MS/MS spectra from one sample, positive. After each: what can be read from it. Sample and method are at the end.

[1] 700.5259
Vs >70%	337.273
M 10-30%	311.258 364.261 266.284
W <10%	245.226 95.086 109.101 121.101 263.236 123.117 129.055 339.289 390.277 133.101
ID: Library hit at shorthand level: PE O-34:3 | C39H74NO7P | [M+H]+. tR 3442 s.
Annotated peaks: 339.289 = C21H39O3+; 337.273 = C21H37O3+; 311.258 = C19H35O3+; 266.284 = C18H36N+; 263.236 = C18H31O+; 245.226 = C18H29+; 133.101 = C10H13+; 123.117 = C9H15+; 121.101 = C9H13+; 109.101 = C8H13+; 95.086 = C7H11+

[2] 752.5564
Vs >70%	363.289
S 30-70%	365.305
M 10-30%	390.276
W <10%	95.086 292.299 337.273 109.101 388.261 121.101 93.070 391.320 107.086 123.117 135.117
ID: Composition C43H79NO7P+; not identified further. Confidence 1.00. tR 3451 s.
Annotated peaks: 365.305 = C23H41O3+; 363.289 = C23H39O3+; 337.273 = C21H37O3+; 292.299 = C20H38N+; 121.101 = C9H13+; 109.101 = C8H13+; 95.086 = C7H11+; 93.070 = C7H9+

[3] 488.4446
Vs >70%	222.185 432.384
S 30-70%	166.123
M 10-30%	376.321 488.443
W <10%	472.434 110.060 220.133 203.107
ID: Likely formula C32H57NO2 ([M+H]+, ion C32H58NO2+). Confidence 0.99. tR 3455 s.
Annotated peaks: 488.443 = C32H58NO2+ precursor; 432.384 = C28H50NO2+ (C4H8 lost); 376.321 = C24H42NO2+; 222.185 = C14H24NO+; 166.123 = C10H16NO+
Chance of each structure for C32H57NO2 [M+H]+: 15% CCCCCCCCCCCCCCCCCC(=O)Nc1cc(C(C)(C)C)cc(C(C)(C)C)c1O (in silico); 9% N-(3,5-ditert-butyl-4-hydroxyphenyl)octadecanamide, CCCCCCCCCCCCCCCCCC(=O)Nc1cc(C(C)(C)C)c(O)c(C(C)(C)C)c1; 76% not listed

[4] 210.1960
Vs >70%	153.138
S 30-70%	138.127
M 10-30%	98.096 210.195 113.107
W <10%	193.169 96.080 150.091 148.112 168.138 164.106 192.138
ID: Likely formula C12H23N3 ([M+H]+, ion C12H24N3+). Confidence 0.85. tR 3455 s.
Annotated peaks: 210.195 = C12H24N3+ precursor; 193.169 = C12H21N2+ (NH3 lost); 153.138 = C9H17N2+ (C3H7N lost); 138.127 = C9H16N+ (C3H8N2 lost); 113.107 = C6H13N2+ (C6H11N lost); 98.096 = C6H12N+

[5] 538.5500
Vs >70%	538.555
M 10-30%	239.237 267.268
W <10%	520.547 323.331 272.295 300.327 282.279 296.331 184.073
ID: Composition C35H72NO2+; not identified further. Confidence 0.93. tR 3470 s.
Annotated peaks: 538.555 = C35H72NO2+ precursor; 520.547 = C35H70NO+ (H2O lost); 323.331 = C22H43O+; 267.268 = C18H35O+; 239.237 = C16H31O+

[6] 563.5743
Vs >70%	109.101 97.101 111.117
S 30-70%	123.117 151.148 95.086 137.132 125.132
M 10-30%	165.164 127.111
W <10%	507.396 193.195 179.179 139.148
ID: Likely formula C38H74O2 ([M+H]+, ion C38H75O2+). Confidence 0.94. tR 3474 s.
Annotated peaks: 193.195 = C14H25+; 179.179 = C13H23+; 165.164 = C12H21+; 151.148 = C11H19+; 139.148 = C10H19+; 137.132 = C10H17+; 127.111 = C8H15O+; 125.132 = C9H17+; 123.117 = C9H15+; 111.117 = C8H15+; 109.101 = C8H13+; 97.101 = C7H13+; 95.086 = C7H11+

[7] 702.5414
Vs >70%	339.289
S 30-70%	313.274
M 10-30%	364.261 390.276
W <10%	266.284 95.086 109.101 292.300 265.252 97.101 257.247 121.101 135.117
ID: Composition C39H77NO7P+; not identified further. Class: Glycerophospholipids. Confidence 0.99. tR 3488 s.
Annotated peaks: 390.276 = C20H41NO4P+; 339.289 = C21H39O3+; 313.274 = C19H37O3+; 266.284 = C18H36N+; 95.086 = C7H11+

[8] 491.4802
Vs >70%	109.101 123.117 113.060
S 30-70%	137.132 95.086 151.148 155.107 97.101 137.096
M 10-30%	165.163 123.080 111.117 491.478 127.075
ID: Best ion formula, uncertain: C33H63O2+. Confidence 0.79. tR 3506 s.
Annotated peaks: 491.478 = C33H63O2+ precursor; 165.163 = C12H21+; 155.107 = C9H15O2+; 151.148 = C11H19+; 137.132 = C10H17+; 137.096 = C9H13O+; 127.075 = C7H11O2+; 123.117 = C9H15+; 123.080 = C8H11O+; 113.060 = C6H9O2+; 111.117 = C8H15+; 109.101 = C8H13+; 97.101 = C7H13+; 95.086 = C7H11+

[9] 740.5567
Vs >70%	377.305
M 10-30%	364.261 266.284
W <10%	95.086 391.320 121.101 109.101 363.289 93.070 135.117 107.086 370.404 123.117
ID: Composition C42H79NO7P+; not identified further. Confidence 0.99. tR 3522 s.
Annotated peaks: 391.320 = C25H43O3+; 377.305 = C24H41O3+; 363.289 = C23H39O3+; 266.284 = C18H36N+; 121.101 = C9H13+; 109.101 = C8H13+; 95.086 = C7H11+; 93.070 = C7H9+

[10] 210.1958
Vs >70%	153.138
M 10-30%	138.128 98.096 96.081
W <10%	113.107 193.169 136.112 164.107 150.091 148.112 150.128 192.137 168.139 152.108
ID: Likely formula C12H23N3 ([M+H]+, ion C12H24N3+). Confidence 0.85. tR 3537 s.
Annotated peaks: 193.169 = C12H21N2+ (NH3 lost); 153.138 = C9H17N2+ (C3H7N lost); 138.128 = C9H16N+ (C3H8N2 lost); 136.112 = C9H14N+ (C3H10N2 lost); 113.107 = C6H13N2+ (C6H11N lost); 98.096 = C6H12N+; 96.081 = C6H10N+

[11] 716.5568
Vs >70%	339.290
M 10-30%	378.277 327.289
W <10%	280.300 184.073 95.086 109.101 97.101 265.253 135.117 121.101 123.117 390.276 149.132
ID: Composition C40H79NO7P+; not identified further. Class: Glycerophospholipids. Confidence 1.00. tR 3554 s.
Annotated peaks: 339.290 = C21H39O3+; 327.289 = C20H39O3+; 280.300 = C19H38N+; 184.073 = C5H15NO4P+; 109.101 = C8H13+; 95.086 = C7H11+

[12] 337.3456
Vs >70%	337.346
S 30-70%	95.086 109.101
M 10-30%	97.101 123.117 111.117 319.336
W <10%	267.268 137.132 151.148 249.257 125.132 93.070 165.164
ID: Composition C23H45O+; not identified further. Confidence 0.97. tR 3556 s.
Annotated peaks: 337.346 = C23H45O+ precursor; 319.336 = C23H43+ (H2O lost); 267.268 = C18H35O+ (C5H10 lost); 249.257 = C18H33+ (C5H12O lost); 151.148 = C11H19+; 137.132 = C10H17+; 125.132 = C9H17+; 123.117 = C9H15+; 111.117 = C8H15+; 109.101 = C8H13+; 97.101 = C7H13+; 95.086 = C7H11+

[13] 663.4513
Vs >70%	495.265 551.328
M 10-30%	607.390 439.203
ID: [M+H]+, C42H63O4P, CC(C)(C)c1ccc(OP(=O)(Oc2ccc(C(C)(C)C)cc2C(C)(C)C)Oc2ccc(C(C)(C)C)cc2C(C)(C)C)c(C(C)(C)C)c1, Tris(2,4-di-tert-butylphenyl)phosphate [level 2]. tR 3557 s.
Annotated peaks: 607.390 = C38H56O4P+ (C4H8 lost); 551.328 = C34H48O4P+; 495.265 = C30H40O4P+; 439.203 = C26H32O4P+

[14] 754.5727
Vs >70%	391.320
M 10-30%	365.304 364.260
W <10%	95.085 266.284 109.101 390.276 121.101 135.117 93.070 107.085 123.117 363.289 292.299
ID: Composition C43H81NO7P+; not identified further. Class: Glycerophospholipids. Confidence 1.00. tR 3600 s.
Annotated peaks: 391.320 = C25H43O3+; 390.276 = C20H41NO4P+; 365.304 = C23H41O3+; 266.284 = C18H36N+; 109.101 = C8H13+; 95.085 = C7H11+

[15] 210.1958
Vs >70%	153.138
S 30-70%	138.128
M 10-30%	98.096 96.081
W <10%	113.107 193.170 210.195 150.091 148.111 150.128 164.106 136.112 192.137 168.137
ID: Likely formula C12H23N3 ([M+H]+, ion C12H24N3+). Confidence 0.85. tR 3614 s.
Annotated peaks: 210.195 = C12H24N3+ precursor; 193.170 = C12H21N2+ (NH3 lost); 153.138 = C9H17N2+ (C3H7N lost); 150.128 = C10H16N+ (C2H8N2 lost); 138.128 = C9H16N+ (C3H8N2 lost); 113.107 = C6H13N2+ (C6H11N lost); 98.096 = C6H12N+; 96.081 = C6H10N+

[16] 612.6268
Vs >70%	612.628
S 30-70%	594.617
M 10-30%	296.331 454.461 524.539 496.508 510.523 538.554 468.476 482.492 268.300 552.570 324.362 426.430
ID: C39H82NO3+ fits the precursor and fragments; [M+H]+ of C39H81NO3. Structure not assigned. tR 3620 s.
Annotated peaks: 612.628 = C39H82NO3+ precursor; 594.617 = C39H80NO2+ (H2O lost); 552.570 = C36H74NO2+ (C3H8O lost); 538.554 = C35H72NO2+ (C4H10O lost); 524.539 = C34H70NO2+ (C5H12O lost); 510.523 = C33H68NO2+; 496.508 = C32H66NO2+; 482.492 = C31H64NO2+; 468.476 = C30H62NO2+; 454.461 = C29H60NO2+; 426.430 = C27H56NO2+; 324.362 = C22H46N+; 296.331 = C20H42N+; 268.300 = C18H38N+

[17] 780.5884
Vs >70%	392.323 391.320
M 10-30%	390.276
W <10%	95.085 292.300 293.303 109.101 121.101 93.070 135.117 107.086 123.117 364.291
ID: Composition C45H83NO7P+; not identified further. Confidence 1.00. tR 3629 s.
Annotated peaks: 391.320 = C25H43O3+; 292.300 = C20H38N+; 135.117 = C10H15+; 121.101 = C9H13+; 109.101 = C8H13+; 95.085 = C7H11+; 93.070 = C7H9+

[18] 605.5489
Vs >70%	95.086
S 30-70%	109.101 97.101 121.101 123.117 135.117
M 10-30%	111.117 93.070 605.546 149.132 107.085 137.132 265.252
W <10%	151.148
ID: Likely formula C39H74O5 ([M+H-H2O]+, ion C39H73O4+). Class: Glycerolipids. Confidence 0.94. tR 3631 s.
Annotated peaks: 605.546 = C39H73O4+ precursor; 265.252 = C18H33O+; 151.148 = C11H19+; 149.132 = C11H17+; 137.132 = C10H17+; 135.117 = C10H15+; 123.117 = C9H15+; 121.101 = C9H13+; 111.117 = C8H15+; 109.101 = C8H13+; 107.085 = C8H11+; 97.101 = C7H13+; 95.086 = C7H11+; 93.070 = C7H9+

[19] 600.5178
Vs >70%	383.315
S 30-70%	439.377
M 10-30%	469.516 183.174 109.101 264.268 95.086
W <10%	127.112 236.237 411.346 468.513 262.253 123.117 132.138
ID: Lipid: TG 32:0 (C35H66O6, [M+NH4]+). tR 3633 s.
Annotated peaks: 468.513 = C31H66NO+; 439.377 = C27H51O4+; 411.346 = C25H47O4+; 383.315 = C23H43O4+; 264.268 = C18H34N+; 262.253 = C18H32N+; 236.237 = C16H30N+; 183.174 = C12H23O+; 127.112 = C8H15O+; 109.101 = C8H13+; 95.086 = C7H11+

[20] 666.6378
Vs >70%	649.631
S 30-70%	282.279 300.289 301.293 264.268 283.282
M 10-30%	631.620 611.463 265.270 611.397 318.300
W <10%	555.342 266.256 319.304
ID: Lipid Cer 42:1;O3 (C42H83NO4, [M+H]+); chains and positions are not fixed. Confidence 0.90. tR 3640 s.
Annotated peaks: 318.300 = C18H40NO3+; 300.289 = C18H38NO2+; 282.279 = C18H36NO+; 264.268 = C18H34N+

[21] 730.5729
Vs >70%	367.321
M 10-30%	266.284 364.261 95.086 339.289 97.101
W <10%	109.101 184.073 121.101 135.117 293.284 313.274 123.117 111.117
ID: Composition C41H81NO7P+; not identified further. Confidence 0.99. tR 3656 s.
Annotated peaks: 367.321 = C23H43O3+; 339.289 = C21H39O3+; 313.274 = C19H37O3+; 293.284 = C20H37O+; 266.284 = C18H36N+; 184.073 = C5H15NO4P+; 135.117 = C10H15+; 123.117 = C9H15+; 121.101 = C9H13+; 111.117 = C8H15+; 109.101 = C8H13+; 97.101 = C7H13+; 95.086 = C7H11+

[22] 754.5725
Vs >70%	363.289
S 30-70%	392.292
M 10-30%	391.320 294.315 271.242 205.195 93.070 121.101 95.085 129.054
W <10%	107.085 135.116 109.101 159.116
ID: Composition C43H81NO7P+; not identified further. Confidence 1.00. tR 3664 s.
Annotated peaks: 391.320 = C25H43O3+; 363.289 = C23H39O3+; 294.315 = C20H40N+; 271.242 = C20H31+; 205.195 = C15H25+; 159.116 = C12H15+; 135.116 = C10H15+; 129.054 = C6H9O3+; 121.101 = C9H13+; 109.101 = C8H13+; 107.085 = C8H11+; 95.085 = C7H11+; 93.070 = C7H9+

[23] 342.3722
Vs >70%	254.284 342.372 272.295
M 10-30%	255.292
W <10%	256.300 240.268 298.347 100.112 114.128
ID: Composition C22H48NO+; not identified further. Confidence 0.98. tR 3668 s.
Annotated peaks: 342.372 = C22H48NO+ precursor; 272.295 = C17H38NO+ (C5H10 lost); 256.300 = C17H38N+ (C5H10O lost); 254.284 = C17H36N+ (C5H12O lost)

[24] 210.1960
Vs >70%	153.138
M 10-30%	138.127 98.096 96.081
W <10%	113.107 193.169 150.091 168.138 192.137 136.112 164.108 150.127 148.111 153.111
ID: Likely formula C12H23N3 ([M+H]+, ion C12H24N3+). Confidence 0.85. tR 3674 s.
Annotated peaks: 193.169 = C12H21N2+ (NH3 lost); 153.138 = C9H17N2+ (C3H7N lost); 138.127 = C9H16N+ (C3H8N2 lost); 113.107 = C6H13N2+ (C6H11N lost); 98.096 = C6H12N+; 96.081 = C6H10N+

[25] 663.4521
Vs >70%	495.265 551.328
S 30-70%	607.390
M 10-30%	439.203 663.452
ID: Putatively Tris(2,4-di-tert-butylphenyl)phosphate (C42H63O4P, [M+H]+): CC(C)(C)c1ccc(OP(=O)(Oc2ccc(C(C)(C)C)cc2C(C)(C)C)Oc2ccc(C(C)(C)C)cc2C(C)(C)C)c(C(C)(C)C)c1. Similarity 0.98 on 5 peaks. tR 3677 s.
Annotated peaks: 663.452 = C42H64O4P+ precursor; 607.390 = C38H56O4P+ (C4H8 lost); 551.328 = C34H48O4P+; 495.265 = C30H40O4P+; 439.203 = C26H32O4P+

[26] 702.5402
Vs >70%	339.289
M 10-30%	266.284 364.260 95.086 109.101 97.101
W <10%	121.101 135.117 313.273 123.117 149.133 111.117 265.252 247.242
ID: Likely formula C39H76NO7P ([M+H]+, ion C39H77NO7P+). Confidence 0.97. tR 3693 s.
Annotated peaks: 339.289 = C21H39O3+; 313.273 = C19H37O3+; 266.284 = C18H36N+; 265.252 = C18H33O+; 247.242 = C18H31+; 149.133 = C11H17+; 135.117 = C10H15+; 123.117 = C9H15+; 121.101 = C9H13+; 111.117 = C8H15+; 109.101 = C8H13+; 97.101 = C7H13+; 95.086 = C7H11+

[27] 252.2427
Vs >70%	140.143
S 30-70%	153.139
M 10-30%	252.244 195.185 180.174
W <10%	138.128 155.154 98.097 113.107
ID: Likely formula C15H29N3 ([M+H]+, ion C15H30N3+). Confidence 0.98. tR 3697 s.
Annotated peaks: 252.244 = C15H30N3+ precursor; 195.185 = C12H23N2+ (C3H7N lost); 180.174 = C12H22N+ (C3H8N2 lost); 155.154 = C9H19N2+ (C6H11N lost); 153.139 = C9H17N2+ (C6H13N lost); 140.143 = C9H18N+; 138.128 = C9H16N+

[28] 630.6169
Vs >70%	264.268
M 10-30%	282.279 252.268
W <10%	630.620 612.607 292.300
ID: Lipid: Cer 18:1;O2/24:1 (C42H81NO3, [M+H-H2O]+). tR 3716 s.
Annotated peaks: 630.620 = C42H80NO2+ precursor; 612.607 = C42H78NO+ (H2O lost); 282.279 = C18H36NO+; 264.268 = C18H34N+; 252.268 = C17H34N+

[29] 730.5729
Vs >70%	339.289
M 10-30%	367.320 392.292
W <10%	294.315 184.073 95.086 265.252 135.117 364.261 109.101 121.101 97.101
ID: Composition C41H81NO7P+; not identified further. Confidence 0.99. tR 3717 s.
Annotated peaks: 367.320 = C23H43O3+; 339.289 = C21H39O3+; 294.315 = C20H40N+; 184.073 = C5H15NO4P+

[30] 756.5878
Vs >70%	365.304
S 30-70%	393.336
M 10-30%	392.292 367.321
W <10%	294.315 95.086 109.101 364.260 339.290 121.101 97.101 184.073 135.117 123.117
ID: Composition C43H83NO7P+; not identified further. Confidence 1.00. tR 3734 s.
Annotated peaks: 393.336 = C25H45O3+; 367.321 = C23H43O3+; 365.304 = C23H41O3+; 339.290 = C21H39O3+; 294.315 = C20H40N+; 121.101 = C9H13+; 109.101 = C8H13+; 97.101 = C7H13+; 95.086 = C7H11+

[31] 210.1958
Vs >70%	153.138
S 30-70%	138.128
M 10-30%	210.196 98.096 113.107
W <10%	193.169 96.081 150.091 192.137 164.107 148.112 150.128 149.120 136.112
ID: Likely formula C12H23N3 ([M+H]+, ion C12H24N3+). Confidence 0.85. tR 3735 s.
Annotated peaks: 210.196 = C12H24N3+ precursor; 193.169 = C12H21N2+ (NH3 lost); 153.138 = C9H17N2+ (C3H7N lost); 138.128 = C9H16N+ (C3H8N2 lost); 113.107 = C6H13N2+ (C6H11N lost); 98.096 = C6H12N+; 96.081 = C6H10N+

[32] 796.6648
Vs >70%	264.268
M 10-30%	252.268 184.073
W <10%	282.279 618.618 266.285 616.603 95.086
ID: Head-group and chain ions give hexosylceramide: HexCer 18:1;O2/23:1, C47H89NO8, [M+H]+. tR 3744 s.
Annotated peaks: 282.279 = C18H36NO+; 264.268 = C18H34N+; 252.268 = C17H34N+

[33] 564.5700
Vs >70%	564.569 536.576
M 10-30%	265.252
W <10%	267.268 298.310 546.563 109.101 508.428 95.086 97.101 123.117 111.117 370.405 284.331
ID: Composition C37H74NO2+; not identified further. Confidence 0.98. tR 3748 s.
Annotated peaks: 564.569 = C37H74NO2+ precursor; 546.563 = C37H72NO+ (H2O lost); 536.576 = C36H74NO+ (CO lost); 370.405 = C24H52NO+; 298.310 = C19H40NO+; 284.331 = C19H42N+; 267.268 = C18H35O+; 265.252 = C18H33O+; 123.117 = C9H15+; 111.117 = C8H15+; 109.101 = C8H13+; 97.101 = C7H13+; 95.086 = C7H11+

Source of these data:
Organism or sample type: Homo sapiens
Instrument: LTQ Orbitrap Velos
Sample: time: 36 h; material: primary human airway epithelial cells; method: lipidomics LC-MS/MS positive mode, HSS T3 column, LTQ Orbitrap Velos; treatment: mock infection
Title: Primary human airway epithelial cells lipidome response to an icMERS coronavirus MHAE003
